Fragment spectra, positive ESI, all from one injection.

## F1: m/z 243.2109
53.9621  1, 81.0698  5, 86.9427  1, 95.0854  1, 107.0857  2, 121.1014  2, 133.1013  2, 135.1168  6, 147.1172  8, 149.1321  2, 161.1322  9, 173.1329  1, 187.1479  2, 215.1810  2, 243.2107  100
The ion is C18H27+. Confidence 1.00. RT = 14.8 min CE 22.5.
Annotated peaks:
- 243.2107 = C18H27+ precursor
- 187.1479 = C14H19+
- 173.1329 = C13H17+
- 161.1322 = C12H17+
- 149.1321 = C11H17+
- 147.1172 = C11H15+
- 135.1168 = C10H15+
- 133.1013 = C10H13+
- 121.1014 = C9H13+
- 107.0857 = C8H11+
- 95.0854 = C7H11+
- 81.0698 = C6H9+

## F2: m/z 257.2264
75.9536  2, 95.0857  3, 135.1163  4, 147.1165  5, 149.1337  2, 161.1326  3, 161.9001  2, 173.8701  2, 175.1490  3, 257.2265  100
The ion is C19H29+. Confidence 0.99. RT = 14.8 min CE 22.5.
Structure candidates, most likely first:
- CC12CCCC=C1CCC1C2CCC2(C)C(O)CCC12 as [M+H-H2O]+ 0.06
- Androstane-3,17-diol, CC12CCC3C(CCC4CC(O)CCC43C)C1CCC2O as [M+H-2H2O]+ 0.05
- Androstenol, CC12C=CCC1C1CCC3CC(O)CCC3(C)C1CC2 as [M+H-H2O]+ 0.04
- something else 0.85
Annotated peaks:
- 257.2265 = C19H29+ precursor
- 175.1490 = C13H19+
- 161.1326 = C12H17+
- 147.1165 = C11H15+
- 135.1163 = C10H15+
- 95.0857 = C7H11+

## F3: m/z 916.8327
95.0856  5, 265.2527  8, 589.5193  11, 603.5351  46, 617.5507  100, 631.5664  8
[M+NH4]+ of TG 55:3, C58H106O6 (rule-based lipid annotation). Only the total of carbons and double bonds is known. RT = 14.8 min CE 22.5.
Annotated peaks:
- 631.5664 = C41H75O4+
- 617.5507 = C40H73O4+
- 603.5351 = C39H71O4+
- 589.5193 = C38H69O4+
- 265.2527 = C18H33O+
- 95.0856 = C7H11+

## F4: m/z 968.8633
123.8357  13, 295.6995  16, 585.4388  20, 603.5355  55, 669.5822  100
The ion is C62H114NO6+. Likely class: Glycerolipids. Confidence 0.93. RT = 14.8 min CE 22.5.
Annotated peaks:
- 669.5822 = C44H77O4+
- 603.5355 = C39H71O4+
- 585.4388 = C36H59NO5+•

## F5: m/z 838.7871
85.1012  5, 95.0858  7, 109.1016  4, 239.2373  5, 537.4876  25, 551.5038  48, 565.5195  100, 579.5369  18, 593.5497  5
Lipid: TG 49:0 (C52H100O6, [M+NH4]+). RT = 14.8 min CE 22.5.
Annotated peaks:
- 593.5497 = C38H73O4+
- 579.5369 = C37H71O4+
- 565.5195 = C36H69O4+
- 551.5038 = C35H67O4+
- 537.4876 = C34H65O4+
- 239.2373 = C16H31O+
- 109.1016 = C8H13+
- 95.0858 = C7H11+
- 85.1012 = C6H13+

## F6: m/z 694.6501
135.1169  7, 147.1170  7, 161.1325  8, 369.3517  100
Fragments are those of a cholesteryl ester. Mass fits CE 20:2, C47H80O2, as [M+NH4]+. The chain is known only by its carbons and double bonds. RT = 14.8 min CE 22.5.
Annotated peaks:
- 369.3517 = C27H45+
- 161.1325 = C12H17+
- 147.1170 = C11H15+
- 135.1169 = C10H15+

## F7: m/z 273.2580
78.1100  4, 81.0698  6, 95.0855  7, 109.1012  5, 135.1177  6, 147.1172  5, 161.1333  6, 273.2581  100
The ion is C20H33+. Confidence 0.97. RT = 14.8 min CE 22.5.
Annotated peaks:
- 273.2581 = C20H33+ precursor
- 161.1333 = C12H17+
- 147.1172 = C11H15+
- 135.1177 = C10H15+
- 109.1012 = C8H13+
- 95.0855 = C7H11+
- 81.0698 = C6H9+

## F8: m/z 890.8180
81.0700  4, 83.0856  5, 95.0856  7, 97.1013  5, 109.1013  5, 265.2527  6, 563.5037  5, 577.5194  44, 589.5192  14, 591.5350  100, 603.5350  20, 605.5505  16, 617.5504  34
[M+NH4]+ of TG 53:2, C56H104O6 (rule-based lipid annotation). Only the total of carbons and double bonds is known. RT = 14.8 min CE 22.5.
Annotated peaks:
- 617.5504 = C40H73O4+
- 605.5505 = C39H73O4+
- 603.5350 = C39H71O4+
- 591.5350 = C38H71O4+
- 589.5192 = C38H69O4+
- 577.5194 = C37H69O4+
- 563.5037 = C36H67O4+
- 265.2527 = C18H33O+
- 109.1013 = C8H13+
- 97.1013 = C7H13+
- 95.0856 = C7H11+
- 83.0856 = C6H11+
- 81.0700 = C6H9+

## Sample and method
Organism: Homo sapiens
MS platform: Thermo Q Exactive Orbitrap
Sample: method: Reversed phase; Acquity CSH C18 (100 x 2.1mm, 1.7um); strain: HepG2; time: 24 h; treatment: untreated control; material: HepG2 cells; variable: Control
Dataset: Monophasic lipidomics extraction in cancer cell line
